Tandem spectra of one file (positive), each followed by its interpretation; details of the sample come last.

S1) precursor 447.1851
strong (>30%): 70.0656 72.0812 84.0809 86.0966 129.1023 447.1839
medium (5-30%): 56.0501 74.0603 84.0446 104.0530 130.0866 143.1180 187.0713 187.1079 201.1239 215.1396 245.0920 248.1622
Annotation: Ion C19H28N4NaO7+, likely [M+Na]+ of C19H28N4O7; structure open. Class: Polypeptides. This ion alone may not settle the call. (p = 0.92). tR 44 s.
Peaks: 447.1839 precursor | 248.1622 C13H23NNaO2+ | 245.0920 C13H13N2O3+ | 215.1396 C10H19N2O3+ | 201.1239 C9H17N2O3+ | 187.1079 C8H15N2O3+ | 187.0713 C7H11N2O4+ | 143.1180 C7H15N2O+ | 130.0866 C6H12NO2+ | 129.1023 C6H13N2O+ | 86.0966 C5H12N+ | 84.0809 C5H10N+ | 84.0446 C4H6NO+ | 74.0603 C3H8NO+ | 72.0812 C4H10N+ | 70.0656 C4H8N+ | 56.0501 C3H6N+

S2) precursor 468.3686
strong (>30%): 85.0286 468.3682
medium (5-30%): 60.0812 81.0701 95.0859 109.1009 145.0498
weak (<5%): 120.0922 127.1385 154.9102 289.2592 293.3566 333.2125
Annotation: Lipid: CAR 20:2;O (C27H49NO5, [M+H]+). tR 373 s.
Peaks: 468.3682 precursor | 145.0498 C6H9O4+ | 109.1009 C8H13+ | 95.0859 C7H11+ | 85.0286 C4H5O2+ | 81.0701 C6H9+ | 60.0812 C3H10N+

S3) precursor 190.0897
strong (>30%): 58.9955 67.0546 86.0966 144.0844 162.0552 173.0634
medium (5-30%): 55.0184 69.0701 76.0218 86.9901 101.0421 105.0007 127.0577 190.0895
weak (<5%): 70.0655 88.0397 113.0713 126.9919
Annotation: Ion C8H16NO2S+, likely [M+H]+ of C8H15NO2S; structure open. Class: Carboxylic acids and derivatives. (p = 0.99). tR 114 s.
Peaks: 190.0895 precursor | 173.0634 C8H13O2S+ | 144.0844 C7H14NS+ | 127.0577 C7H11S+ | 105.0007 C3H5O2S+ | 101.0421 C5H9S+ | 86.9901 C3H3OS+ | 86.0966 C5H12N+ | 76.0218 C2H6NS+ | 69.0701 C5H9+ | 67.0546 C5H7+ | 58.9955 C2H3S+ | 55.0184 C3H3O+
Structure candidates for C8H15NO2S [M+H]+, most likely first: 2-(2-methylpropyl)-1,3-thiazolidine-4-carboxylic acid, CC(C)CC1NC(C(=O)O)CS1: 35% | 2-butyl-1,3-thiazolidine-4-carboxylic acid, CCCCC1NC(C(=O)O)CS1: 17% | 2-butan-2-yl-1,3-thiazolidine-4-carboxylic acid, CCC(C)C1NC(C(=O)O)CS1: 3% | something else: 45%

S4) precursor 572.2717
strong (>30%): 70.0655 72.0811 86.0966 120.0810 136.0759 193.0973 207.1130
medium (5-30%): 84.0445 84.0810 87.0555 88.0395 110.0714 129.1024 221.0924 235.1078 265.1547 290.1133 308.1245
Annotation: Ion C28H38N5O8+, likely [M+H]+ of C28H37N5O8; structure open. (p = 0.98). tR 183 s.
Peaks: 308.1245 C14H18N3O5+ | 290.1133 C14H16N3O4+ | 265.1547 C14H21N2O3+ | 235.1078 C12H15N2O3+ | 221.0924 C11H13N2O3+ | 207.1130 C11H15N2O2+ | 193.0973 C10H13N2O2+ | 136.0759 C8H10NO+ | 129.1024 C6H13N2O+ | 120.0810 C8H10N+ | 110.0714 C5H8N3+ | 88.0395 C3H6NO2+ | 87.0555 C3H7N2O+ | 86.0966 C5H12N+ | 84.0810 C5H10N+ | 84.0445 C4H6NO+ | 72.0811 C4H10N+ | 70.0655 C4H8N+
Structure candidates for C28H37N5O8 [M+H]+, most likely first: CC(C)C(NC(=O)C(Cc1ccccc1)NC(=O)C(CO)NC(=O)C(Cc1ccc(O)cc1)NC(=O)CN)C(=O)O (in silico): 21% | something else: 79%

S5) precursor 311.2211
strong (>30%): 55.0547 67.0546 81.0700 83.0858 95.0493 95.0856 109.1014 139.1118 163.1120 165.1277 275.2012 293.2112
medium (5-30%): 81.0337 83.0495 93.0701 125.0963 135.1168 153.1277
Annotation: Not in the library, but it fragments like FA 18:3;O offset by +15.9949 = +O. So [M+H]+ of C18H30O4. The scaffold is a hypothesis. tR 260 s.
Peaks: 293.2112 C18H29O3+ | 165.1277 C11H17O+ | 163.1120 C11H15O+ | 153.1277 C10H17O+ | 139.1118 C9H15O+ | 135.1168 C10H15+ | 125.0963 C8H13O+ | 109.1014 C8H13+ | 95.0856 C7H11+ | 95.0493 C6H7O+ | 93.0701 C7H9+ | 83.0858 C6H11+ | 83.0495 C5H7O+ | 81.0700 C6H9+ | 81.0337 C5H5O+ | 67.0546 C5H7+ | 55.0547 C4H7+

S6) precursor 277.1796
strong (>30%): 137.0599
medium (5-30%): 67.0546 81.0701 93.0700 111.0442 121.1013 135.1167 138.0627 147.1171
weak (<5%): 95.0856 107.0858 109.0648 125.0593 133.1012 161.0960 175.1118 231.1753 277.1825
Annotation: The ion is C17H25O3+. (p = 1.00). tR 301 s.
Peaks: 277.1825 precursor | 147.1171 C11H15+ | 137.0599 C8H9O2+ | 135.1167 C10H15+ | 121.1013 C9H13+ | 111.0442 C6H7O2+ | 93.0700 C7H9+ | 81.0701 C6H9+ | 67.0546 C5H7+

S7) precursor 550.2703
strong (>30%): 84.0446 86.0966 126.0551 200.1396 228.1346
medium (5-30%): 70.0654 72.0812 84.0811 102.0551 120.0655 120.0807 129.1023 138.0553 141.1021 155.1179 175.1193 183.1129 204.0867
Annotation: Ion C22H40N5O11+, likely [M+H]+ of C22H39N5O11; structure open. (p = 0.98). tR 29 s.
Peaks: 228.1346 C10H18N3O3+ | 204.0867 C8H14NO5+ | 200.1396 C9H18N3O2+ | 183.1129 C9H15N2O2+ | 175.1193 C6H15N4O2+ | 155.1179 C8H15N2O+ | 141.1021 C7H13N2O+ | 138.0553 C7H8NO2+ | 129.1023 C6H13N2O+ | 126.0551 C6H8NO2+ | 120.0807 C8H10N+ | 120.0655 C4H10NO3+ | 102.0551 C4H8NO2+ | 86.0966 C5H12N+ | 84.0811 C5H10N+ | 84.0446 C4H6NO+ | 72.0812 C4H10N+ | 70.0654 C4H8N+
Structure candidates for C22H39N5O11 [M+H]+, most likely first: CCC(C)C(NC(=O)C(N)CC(=O)NC1OC(CO)C(O)C(O)C1NC(C)=O)C(=O)NC(C(=O)O)C(C)O (in silico): 8% | CCC(C)C(NC(=O)C(N)CC(N)=O)C(=O)NC(C(=O)O)C(C)OC1OC(CO)C(O)C(O)C1NC(C)=O (in silico): 3% | something else: 89%

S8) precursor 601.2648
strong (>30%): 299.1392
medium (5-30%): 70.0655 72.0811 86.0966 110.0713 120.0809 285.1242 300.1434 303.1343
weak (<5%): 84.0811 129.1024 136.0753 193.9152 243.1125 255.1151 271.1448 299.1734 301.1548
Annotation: The ion is C33H37N4O7+. (p = 0.95). tR 291 s.
Peaks: 303.1343 C16H19N2O4+ | 299.1392 C17H19N2O3+ | 285.1242 C16H17N2O3+ | 129.1024 C6H13N2O+ | 120.0809 C8H10N+ | 110.0713 C5H8N3+ | 86.0966 C5H12N+ | 72.0811 C4H10N+ | 70.0655 C4H8N+

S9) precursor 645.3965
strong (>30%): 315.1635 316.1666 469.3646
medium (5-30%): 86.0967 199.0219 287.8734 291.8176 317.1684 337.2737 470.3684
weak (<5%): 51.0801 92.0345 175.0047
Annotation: Ion C35H58NaO9+, likely [M+Na]+ of C35H58O9; structure open. (p = 0.92). tR 429 s.
Peaks: 469.3646 C29H50NaO3+ | 337.2737 C21H37O3+ | 316.1666 C19H24O4+• | 199.0219 C6H8NaO6+

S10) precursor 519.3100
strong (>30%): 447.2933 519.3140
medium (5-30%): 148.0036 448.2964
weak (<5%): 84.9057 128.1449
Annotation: Unknown. tR 276 s.

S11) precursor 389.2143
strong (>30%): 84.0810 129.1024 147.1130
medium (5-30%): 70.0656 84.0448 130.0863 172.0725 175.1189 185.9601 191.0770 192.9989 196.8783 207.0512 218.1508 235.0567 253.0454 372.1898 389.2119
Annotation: Ion C15H29N6O6+, likely [M+H]+ of C15H28N6O6; structure open. Class: Polypeptides. (p = 0.97). tR 14 s.
Peaks: 389.2119 precursor | 218.1508 C9H20N3O3+ | 207.0512 C8H7N4O3+ | 191.0770 C5H11N4O4+ | 175.1189 C6H15N4O2+ | 172.0725 C6H10N3O3+ | 147.1130 C6H15N2O2+ | 130.0863 C6H12NO2+ | 129.1024 C6H13N2O+ | 84.0810 C5H10N+ | 84.0448 C4H6NO+ | 70.0656 C4H8N+

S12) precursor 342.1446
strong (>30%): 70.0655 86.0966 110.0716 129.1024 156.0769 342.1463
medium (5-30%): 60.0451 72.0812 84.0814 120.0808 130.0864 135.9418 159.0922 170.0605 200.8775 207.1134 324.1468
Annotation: Ion formula probably C18H20N3O4+. May be an in-source fragment. (p = 0.89). tR 81 s.
Peaks: 342.1463 precursor | 207.1134 C11H15N2O2+ | 170.0605 C11H8NO+ | 159.0922 C10H11N2+ | 156.0769 C6H10N3O2+ | 130.0864 C6H12NO2+ | 129.1024 C6H13N2O+ | 120.0808 C8H10N+ | 110.0716 C5H8N3+ | 86.0966 C5H12N+ | 84.0814 C5H10N+ | 72.0812 C4H10N+ | 70.0655 C4H8N+ | 60.0451 C2H6NO+

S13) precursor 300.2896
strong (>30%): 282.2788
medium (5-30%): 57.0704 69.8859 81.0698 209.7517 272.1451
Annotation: Ion C18H38NO2+, likely [M+H]+ of C18H37NO2; structure open. (p = 0.71). tR 350 s.
Peaks: 282.2788 C18H36NO+ | 81.0698 C6H9+ | 57.0704 C4H9+
Structure candidates for C18H37NO2 [M+H]+, most likely first: 3-dehydro-sphinganine, CCCCCCCCCCCCCCCC(=O)C(N)CO: 16% | 11-(heptylamino)undecanoic acid, CCCCCCCNCCCCCCCCCCC(=O)O: 3% | something else: 81%

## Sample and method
Organism: Mus musculus
MS platform: Q Exactive
Preparation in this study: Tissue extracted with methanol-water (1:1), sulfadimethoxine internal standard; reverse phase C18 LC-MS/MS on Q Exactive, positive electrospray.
Run details: method: reverse phase C18, positive ESI, Q Exactive; extract: methanol-water (1:1)
Dataset: ABX 3D Mouse Plates 1-16
